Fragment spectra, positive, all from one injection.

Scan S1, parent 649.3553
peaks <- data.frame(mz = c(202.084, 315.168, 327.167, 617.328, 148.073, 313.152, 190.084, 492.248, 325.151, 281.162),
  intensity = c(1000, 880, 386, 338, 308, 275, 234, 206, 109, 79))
Not annotated. RT = 275 s

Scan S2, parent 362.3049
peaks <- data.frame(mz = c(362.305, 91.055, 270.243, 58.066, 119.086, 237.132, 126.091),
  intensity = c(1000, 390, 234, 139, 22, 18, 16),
  ion = c("C23H40NO2+ precursor", "C7H7+", "C16H32NO2+ (C7H8 lost)", "C3H8N+", "C9H11+", NA, "C7H12NO+"))
Ion formula C23H40NO2+; adduct and structure open. RT = 257 s

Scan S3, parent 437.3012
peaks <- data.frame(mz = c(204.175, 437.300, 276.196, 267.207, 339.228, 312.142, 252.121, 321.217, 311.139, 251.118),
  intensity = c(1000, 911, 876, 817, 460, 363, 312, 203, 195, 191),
  ion = c("C14H22N+", "C24H41N2O5+ precursor", "C17H26NO2+", "C15H27N2O2+", "C18H31N2O4+ (C6H10O lost)", NA, NA, "C18H29N2O3+", NA, NA))
Ion formula C24H41N2O5+; adduct and structure open. RT = 254 s

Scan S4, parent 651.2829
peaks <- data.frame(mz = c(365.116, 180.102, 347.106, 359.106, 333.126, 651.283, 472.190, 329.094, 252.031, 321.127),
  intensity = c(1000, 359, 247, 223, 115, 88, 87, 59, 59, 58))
Not annotated. RT = 264 s

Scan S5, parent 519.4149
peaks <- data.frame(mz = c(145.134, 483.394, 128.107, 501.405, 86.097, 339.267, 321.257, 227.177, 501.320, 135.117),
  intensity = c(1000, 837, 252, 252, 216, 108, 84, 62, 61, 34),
  ion = c("C7H17N2O+", "C31H51N2O2+ (2 H2O lost)", "C7H14NO+", "C31H53N2O3+ (H2O lost)", "C5H12N+", NA, NA, NA, NA, NA))
Ion C31H55N2O4+, likely [M+H]+ of C31H54N2O4; structure open. Likely class: Steroids and steroid derivatives. RT = 272 s.
Candidates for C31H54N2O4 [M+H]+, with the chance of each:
  CC(=O)NCCCCCNC(=O)CCC(C)C1CCC2C3CCC4CC(O)CCC4(C)C3CC(O)C12C (in silico) 0.20
  CC(=O)NCCCCCNC(=O)CCC(C)C1CCC2C3CC(O)C4CC(O)CCC4(C)C3CCC12C (in silico) 0.04
  other 0.76

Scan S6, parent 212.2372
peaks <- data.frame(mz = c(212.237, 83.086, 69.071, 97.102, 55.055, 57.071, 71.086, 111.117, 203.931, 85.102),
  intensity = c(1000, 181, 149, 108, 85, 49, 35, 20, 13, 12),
  ion = c("C14H30N+ precursor", "C6H11+", "C5H9+", "C7H13+", "C4H7+", "C4H9+", "C5H11+", "C8H15+", NA, "C6H13+"))
Ion formula C14H30N+; adduct and structure open. RT = 282 s

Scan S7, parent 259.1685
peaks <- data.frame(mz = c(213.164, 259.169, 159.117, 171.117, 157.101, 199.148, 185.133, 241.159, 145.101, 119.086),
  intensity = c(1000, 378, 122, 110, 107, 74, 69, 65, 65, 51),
  ion = c("C16H21+ (CH2O2 lost)", "C17H23O2+ precursor", "C12H15+", "C13H15+ (C4H8O2 lost)", "C12H13+", "C15H19+ (C2H4O2 lost)", "C14H17+ (C3H6O2 lost)", "C17H21O+ (H2O lost)", "C11H13+", "C9H11+"))
Ion formula C17H23O2+; adduct and structure open. RT = 277 s.
Candidates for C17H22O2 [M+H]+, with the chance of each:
  C=C1CCC2C(OC(=O)C23CC3C)C2C(=C)CCC12 0.10
  other 0.90

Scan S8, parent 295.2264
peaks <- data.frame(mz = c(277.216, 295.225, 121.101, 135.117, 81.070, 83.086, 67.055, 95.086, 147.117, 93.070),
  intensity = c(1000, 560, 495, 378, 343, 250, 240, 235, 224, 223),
  ion = c("C18H29O2+ (H2O lost)", "C18H31O3+ precursor", "C9H13+", "C10H15+", "C6H9+", "C6H11+", "C5H7+", "C7H11+", "C11H15+", "C7H9+"))
Tentative: FA 18:3;O (C18H30O3, [M+H]+). The places of the oxygens and of any double bond are not determined. RT = 260 s

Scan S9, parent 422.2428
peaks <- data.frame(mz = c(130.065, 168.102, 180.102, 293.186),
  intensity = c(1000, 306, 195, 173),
  ion = c("C9H8N+", "C9H14NO2+", "C10H14NO2+", "C16H25N2O3+"))
Ion C25H32N3O3+, likely [M+H]+ of C25H31N3O3; structure open. RT = 252 s

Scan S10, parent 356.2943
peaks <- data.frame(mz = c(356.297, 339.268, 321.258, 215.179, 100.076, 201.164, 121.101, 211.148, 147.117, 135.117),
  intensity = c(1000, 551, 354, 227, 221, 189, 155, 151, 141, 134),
  ion = c("C24H38NO+ precursor", "C24H35O+ (NH3 lost)", "C24H33+ (H2O + NH3 lost)", "C16H23+", "C5H10NO+", "C15H21+", "C9H13+", "C16H19+", "C11H15+", "C10H15+"))
Ion C24H38NO+, likely [M+H-2H2O]+ of C24H41NO3; structure open. Likely class: Steroids and steroid derivatives. RT = 250 s.
Candidates, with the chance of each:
  CC(CCC(N)=O)C1CCC2C3CC(O)C4CC(O)CCC4(C)C3CCC12C as [M+H-2H2O]+ (in silico) 0.08
  CC(CCC(N)=O)C1CCC2C3C(O)CC4CC(O)CCC4(C)C3CCC12C as [M+H-2H2O]+ 0.04
  CC(CCC(N)=O)C1CCC2C3CC=C4CC(O)CCC4(C)C3CCC12C as [M+H-H2O]+ 0.03
  other 0.85

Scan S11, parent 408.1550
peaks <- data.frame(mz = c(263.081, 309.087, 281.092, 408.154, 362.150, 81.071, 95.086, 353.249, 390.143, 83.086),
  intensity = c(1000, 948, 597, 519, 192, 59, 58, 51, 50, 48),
  ion = c("C16H11N2O2+", "C17H13N2O4+ (C5H9NO lost)", "C16H13N2O3+", "C22H22N3O5+ precursor", "C21H20N3O3+ (CH2O2 lost)", "C6H9+", "C7H11+", NA, NA, "C6H11+"))
Ion C22H22N3O5+, likely [M+H]+ of C22H21N3O5; structure open. RT = 254 s.
Candidates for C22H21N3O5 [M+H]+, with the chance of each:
  CC(C)C(NC(=O)c1cc2c([nH]c3ccccc32)c(-c2ccc(CO)o2)n1)C(=O)O (in silico) 0.23
  other 0.77

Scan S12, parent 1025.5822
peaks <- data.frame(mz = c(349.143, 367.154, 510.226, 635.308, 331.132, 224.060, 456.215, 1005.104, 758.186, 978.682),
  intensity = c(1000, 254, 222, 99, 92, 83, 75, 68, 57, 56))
Not annotated. RT = 269 s

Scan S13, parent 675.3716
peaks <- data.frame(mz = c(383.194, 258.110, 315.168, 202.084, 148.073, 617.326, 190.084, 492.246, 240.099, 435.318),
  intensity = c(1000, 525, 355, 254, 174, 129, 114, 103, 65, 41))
No confident match or formula. RT = 251 s

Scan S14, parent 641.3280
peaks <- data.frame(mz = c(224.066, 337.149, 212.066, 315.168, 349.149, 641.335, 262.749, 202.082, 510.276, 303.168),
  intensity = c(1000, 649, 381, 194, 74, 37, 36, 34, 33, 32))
Unassigned. RT = 267 s

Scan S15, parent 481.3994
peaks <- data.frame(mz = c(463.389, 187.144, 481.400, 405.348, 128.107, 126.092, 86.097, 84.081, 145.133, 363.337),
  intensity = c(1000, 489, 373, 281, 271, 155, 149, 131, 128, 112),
  ion = c("C28H51N2O3+ (H2O lost)", "C9H19N2O2+", "C28H53N2O4+ precursor", "C25H45N2O2+ (C3H8O2 lost)", "C7H14NO+", "C7H12NO+", "C5H12N+", "C5H10N+", "C7H17N2O+", "C23H43N2O+"))
Ion C28H53N2O4+, likely [M+H]+ of C28H52N2O4; structure open. RT = 264 s

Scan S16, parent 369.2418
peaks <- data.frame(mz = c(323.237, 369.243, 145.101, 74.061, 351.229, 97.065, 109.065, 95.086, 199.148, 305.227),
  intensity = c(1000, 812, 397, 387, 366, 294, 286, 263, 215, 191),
  ion = c("C23H31O+ (CH2O2 lost)", "C24H33O3+ precursor", "C11H13+", NA, NA, "C6H9O+", "C7H9O+", "C7H11+", "C15H19+", "C23H29+ (CH2O2 + H2O lost)"))
Ion formula C24H33O3+; adduct and structure open. Likely class: Steroids and steroid derivatives. RT = 263 s.
Candidates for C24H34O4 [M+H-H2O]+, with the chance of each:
  3,12-Dioxochol-4-en-24-oic Acid, CC(CCC(=O)O)C1CCC2C3CCC4=CC(=O)CCC4(C)C3CC(=O)C12C 0.17
  other 0.83

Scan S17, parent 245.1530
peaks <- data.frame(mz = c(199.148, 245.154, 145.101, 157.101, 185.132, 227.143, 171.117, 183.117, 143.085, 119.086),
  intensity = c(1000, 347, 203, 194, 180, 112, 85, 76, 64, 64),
  ion = c("C15H19+ (CH2O2 lost)", "C16H21O2+ precursor", "C11H13+", "C12H13+ (C4H8O2 lost)", "C14H17+ (C2H4O2 lost)", "C16H19O+ (H2O lost)", "C13H15+ (C3H6O2 lost)", "C14H15+ (C2H6O2 lost)", "C11H11+", "C9H11+"))
Ion formula C16H21O2+; adduct and structure open. RT = 277 s

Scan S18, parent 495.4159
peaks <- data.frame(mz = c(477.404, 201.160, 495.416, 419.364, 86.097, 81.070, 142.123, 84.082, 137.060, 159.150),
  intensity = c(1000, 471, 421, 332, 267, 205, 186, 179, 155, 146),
  ion = c("C29H53N2O3+ (H2O lost)", "C10H21N2O2+", "C29H55N2O4+ precursor", "C26H47N2O2+ (C3H8O2 lost)", "C5H12N+", "C6H9+", "C8H16NO+", "C5H10N+", "C8H9O2+", "C8H19N2O+"))
Ion C29H55N2O4+, likely [M+H]+ of C29H54N2O4; structure open. RT = 271 s

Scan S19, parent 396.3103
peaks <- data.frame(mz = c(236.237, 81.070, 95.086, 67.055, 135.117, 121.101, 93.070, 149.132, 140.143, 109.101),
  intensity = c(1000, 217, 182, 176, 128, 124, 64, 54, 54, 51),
  ion = c("C16H30N+", "C6H9+", "C7H11+", "C5H7+", "C10H15+", "C9H13+", "C7H9+", "C11H17+", "C9H18N+", "C8H13+"))
Ion formula C23H42NO4+; adduct and structure open. RT = 279 s

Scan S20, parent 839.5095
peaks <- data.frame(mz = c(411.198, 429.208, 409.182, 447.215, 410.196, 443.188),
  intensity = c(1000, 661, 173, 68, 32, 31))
No annotation. RT = 274 s

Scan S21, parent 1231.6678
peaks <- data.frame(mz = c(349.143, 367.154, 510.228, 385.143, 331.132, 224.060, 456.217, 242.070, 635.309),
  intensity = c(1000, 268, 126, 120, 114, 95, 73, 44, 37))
Unassigned. RT = 265 s

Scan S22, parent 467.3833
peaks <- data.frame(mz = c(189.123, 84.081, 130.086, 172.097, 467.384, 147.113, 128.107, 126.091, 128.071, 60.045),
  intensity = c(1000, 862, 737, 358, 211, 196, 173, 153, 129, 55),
  ion = c("C8H17N2O3+", "C5H10N+", "C6H12NO2+", "C8H14NO3+", "C27H51N2O4+ precursor", "C6H15N2O2+", "C7H14NO+", "C7H12NO+", "C6H10NO2+", "C2H6NO+"))
Ion C27H51N2O4+, likely [M+H]+ of C27H50N2O4; structure open. RT = 276 s

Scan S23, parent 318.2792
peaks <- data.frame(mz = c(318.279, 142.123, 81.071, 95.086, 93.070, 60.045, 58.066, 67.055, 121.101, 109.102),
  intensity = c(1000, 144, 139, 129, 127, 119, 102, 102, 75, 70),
  ion = c("C21H36NO+ precursor", "C8H16NO+", "C6H9+", "C7H11+", "C7H9+", "C2H6NO+", "C3H8N+", "C5H7+", "C9H13+", "C8H13+"))
Ion formula C21H36NO+; adduct and structure open. RT = 254 s

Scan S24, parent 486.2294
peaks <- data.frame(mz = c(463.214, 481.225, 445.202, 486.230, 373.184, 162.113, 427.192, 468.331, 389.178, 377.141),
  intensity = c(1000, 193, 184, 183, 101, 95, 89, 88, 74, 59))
No confident match or formula. RT = 269 s

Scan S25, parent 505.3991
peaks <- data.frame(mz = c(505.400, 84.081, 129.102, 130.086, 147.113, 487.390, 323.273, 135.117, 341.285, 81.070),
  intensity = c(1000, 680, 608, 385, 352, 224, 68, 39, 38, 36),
  ion = c("C30H53N2O4+ precursor", "C5H10N+", "C6H13N2O+", "C6H12NO2+", "C6H15N2O2+", "C30H51N2O3+ (H2O lost)", NA, NA, NA, "C6H9+"))
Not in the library, but it fragments like Lys-bMCA (CC(CCC(=O)NC(CCCCN)C(=O)O)C1CCC2C3C(O)C(O)C4CC(O)CCC4(C)C3CCC12C) offset by -31.9898 = -O2. So [M+H]+ of C30H52N2O4. Probably two oxygens fewer; the site is not known. The formula is firmer than the structure. RT = 253 s

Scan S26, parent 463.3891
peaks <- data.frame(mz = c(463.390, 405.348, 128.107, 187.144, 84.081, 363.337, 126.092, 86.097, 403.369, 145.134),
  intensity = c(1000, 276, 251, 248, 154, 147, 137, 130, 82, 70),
  ion = c("C28H51N2O3+ precursor", "C25H45N2O2+ (C3H6O lost)", "C7H14NO+", "C9H19N2O2+", "C5H10N+", "C23H43N2O+", "C7H12NO+", "C5H12N+", "C26H47N2O+ (C2H4O2 lost)", "C7H17N2O+"))
Ion formula C28H51N2O3+; adduct and structure open. RT = 279 s

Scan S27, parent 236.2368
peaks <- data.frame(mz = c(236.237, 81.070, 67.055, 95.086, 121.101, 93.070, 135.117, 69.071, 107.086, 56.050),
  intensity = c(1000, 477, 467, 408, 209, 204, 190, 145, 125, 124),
  ion = c("C16H30N+ precursor", "C6H9+", "C5H7+", "C7H11+", "C9H13+", "C7H9+", "C10H15+", "C5H9+", "C8H11+", "C3H6N+"))
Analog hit: FA 16:1 | [M+H-H2O]+ | delta -0.9840 | +HN -O. Ion formula C16H30N+. Suggests O replaced by NH (such as acid to amide). Treat the relationship as a lead only. RT = 263 s

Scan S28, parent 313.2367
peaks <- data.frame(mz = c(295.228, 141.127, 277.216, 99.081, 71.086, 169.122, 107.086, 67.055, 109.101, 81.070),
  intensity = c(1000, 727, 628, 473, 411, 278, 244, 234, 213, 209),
  ion = c("C18H31O3+ (H2O lost)", NA, "C18H29O2+ (2 H2O lost)", "C6H11O+", "C5H11+", "C10H17O2+", "C8H11+", "C5H7+", "C8H13+", "C6H9+"))
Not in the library, but it fragments like FA 18:2;O offset by +15.9949 = +O. Ion C18H33O4+, neutral C18H32O4. The scaffold is a hypothesis. RT = 250 s

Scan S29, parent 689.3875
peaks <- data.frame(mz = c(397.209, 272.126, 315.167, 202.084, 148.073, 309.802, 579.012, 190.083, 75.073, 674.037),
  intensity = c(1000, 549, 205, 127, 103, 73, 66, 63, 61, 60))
Unknown. RT = 260 s

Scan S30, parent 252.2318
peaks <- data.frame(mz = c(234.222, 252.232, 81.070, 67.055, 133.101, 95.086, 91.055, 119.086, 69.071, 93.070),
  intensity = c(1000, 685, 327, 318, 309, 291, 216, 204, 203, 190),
  ion = c("C16H28N+ (H2O lost)", "C16H30NO+ precursor", "C6H9+", "C5H7+", "C10H13+", "C7H11+", "C7H7+", "C9H11+", "C5H9+", "C7H9+"))
Ion C16H30NO+, likely [M+H]+ of C16H29NO; structure open. RT = 251 s

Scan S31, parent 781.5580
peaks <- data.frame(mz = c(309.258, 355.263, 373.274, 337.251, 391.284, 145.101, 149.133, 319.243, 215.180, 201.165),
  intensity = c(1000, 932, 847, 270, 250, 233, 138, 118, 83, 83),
  ion = c("C23H33+", "C24H35O2+", "C24H37O3+", NA, "C24H39O4+", "C11H13+", "C11H17+", "C24H31+", "C16H23+", "C15H21+"))
Ion formula C48H77O8+; adduct and structure open. RT = 278 s

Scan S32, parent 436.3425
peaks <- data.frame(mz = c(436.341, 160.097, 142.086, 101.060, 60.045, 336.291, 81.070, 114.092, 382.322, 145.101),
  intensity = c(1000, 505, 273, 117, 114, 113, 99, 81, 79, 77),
  ion = c("C26H46NO4+ precursor", "C7H14NO3+", "C7H12NO2+", "C5H9O2+", "C2H6NO+", "C21H38NO2+", "C6H9+", "C6H12NO+", NA, "C11H13+"))
Ion formula C26H46NO4+; adduct and structure open. RT = 280 s

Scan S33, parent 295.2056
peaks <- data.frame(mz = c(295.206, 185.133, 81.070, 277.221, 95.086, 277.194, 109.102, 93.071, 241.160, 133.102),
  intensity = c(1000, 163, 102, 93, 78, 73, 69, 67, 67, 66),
  ion = c("C21H27O+ precursor", "C14H17+", "C6H9+", NA, "C7H11+", "C21H25+ (H2O lost)", "C8H13+", "C7H9+", "C17H21O+ (C4H6 lost)", "C10H13+"))
Ion formula C21H27O+; adduct and structure open. RT = 278 s.
Candidates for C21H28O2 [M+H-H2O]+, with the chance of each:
  Tibolone, C#CC1(O)CCC2C3C(C)CC4=C(CCC(=O)C4)C3CCC21C 0.12
  other 0.88

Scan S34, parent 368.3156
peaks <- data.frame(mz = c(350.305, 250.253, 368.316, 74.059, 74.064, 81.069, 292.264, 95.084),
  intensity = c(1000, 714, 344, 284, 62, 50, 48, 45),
  ion = c("C22H40NO2+ (H2O lost)", "C17H32N+", "C22H42NO3+ precursor", "C3H8NO+", NA, "C6H9+", "C19H34NO+ (C3H8O2 lost)", NA))
Ion formula C22H42NO3+; adduct and structure open. RT = 267 s

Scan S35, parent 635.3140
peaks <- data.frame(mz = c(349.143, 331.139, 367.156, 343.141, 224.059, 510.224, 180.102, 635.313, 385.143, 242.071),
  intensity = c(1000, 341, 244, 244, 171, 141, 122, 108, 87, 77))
No annotation. RT = 266 s

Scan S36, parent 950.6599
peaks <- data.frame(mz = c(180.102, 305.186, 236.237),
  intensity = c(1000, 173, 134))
Not annotated. RT = 265 s

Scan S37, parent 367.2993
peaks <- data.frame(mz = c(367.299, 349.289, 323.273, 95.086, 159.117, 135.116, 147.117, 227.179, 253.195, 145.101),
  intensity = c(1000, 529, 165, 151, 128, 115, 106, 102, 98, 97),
  ion = c("C26H39O+ precursor", "C26H37+ (H2O lost)", "C24H35+ (C2H4O lost)", "C7H11+", "C12H15+", "C10H15+", "C11H15+", "C17H23+", "C19H25+", "C11H13+"))
Ion formula C26H39O+; adduct and structure open. RT = 248 s

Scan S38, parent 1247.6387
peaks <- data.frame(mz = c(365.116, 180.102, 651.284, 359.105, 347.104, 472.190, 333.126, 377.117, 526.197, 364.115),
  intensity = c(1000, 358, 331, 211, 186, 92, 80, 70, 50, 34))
Unassigned. RT = 265 s

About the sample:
Organism: Homo sapiens
Mass spectrometer: Q Exactive
Method: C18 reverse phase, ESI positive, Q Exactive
Material: feces
Time: visit T1
Clinical group: rheumatoid arthritis
Extract: methanol-water (1:1)
Treatment: anti-inflammatory diet
Data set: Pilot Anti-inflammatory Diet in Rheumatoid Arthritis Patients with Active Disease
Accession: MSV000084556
